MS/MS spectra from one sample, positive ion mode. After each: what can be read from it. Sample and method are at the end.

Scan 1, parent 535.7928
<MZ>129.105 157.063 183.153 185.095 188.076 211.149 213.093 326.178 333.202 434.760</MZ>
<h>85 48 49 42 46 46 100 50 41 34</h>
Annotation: No confident match or formula. RT = 4.2 min

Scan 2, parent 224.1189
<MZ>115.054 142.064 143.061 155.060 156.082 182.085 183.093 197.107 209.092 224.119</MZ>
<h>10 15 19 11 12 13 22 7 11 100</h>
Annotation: Formula only (level 4): ion C14H14N3+; adduct uncertain. RT = 5.3 min.
Fragment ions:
  115.054: C9H7+ (loss of C5H7N3)
  142.064: C10H8N+ (loss of C4H6N2)
  143.061: C9H7N2+ (loss of C5H7N)
  155.060: C10H7N2+ (loss of C4H7N)
  156.082: C11H10N+ (loss of C3H4N2)
  183.093: C12H11N2+ (loss of C2H3N)
  197.107: C13H13N2+ (loss of HCN)
  224.119: C14H14N3+ (precursor)

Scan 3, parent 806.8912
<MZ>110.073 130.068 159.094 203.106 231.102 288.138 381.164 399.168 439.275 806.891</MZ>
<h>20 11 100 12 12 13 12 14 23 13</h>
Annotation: No confident match or formula. RT = 4.4 min

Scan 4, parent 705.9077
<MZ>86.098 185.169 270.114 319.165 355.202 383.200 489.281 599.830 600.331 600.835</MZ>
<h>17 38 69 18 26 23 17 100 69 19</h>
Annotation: Not annotated. RT = 4.2 min

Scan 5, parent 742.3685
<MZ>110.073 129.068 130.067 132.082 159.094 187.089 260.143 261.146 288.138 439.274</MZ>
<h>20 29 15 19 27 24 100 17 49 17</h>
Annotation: Unknown. RT = 4.4 min

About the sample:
Source given for the study: food metagenome
Acquired on: maXis
Preparation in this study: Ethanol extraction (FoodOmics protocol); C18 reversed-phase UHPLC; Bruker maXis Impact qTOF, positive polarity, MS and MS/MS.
Sample metadata: extract: ethanol; method: C18 reversed-phase UHPLC, maXis Impact, positive mode; material: beef
Data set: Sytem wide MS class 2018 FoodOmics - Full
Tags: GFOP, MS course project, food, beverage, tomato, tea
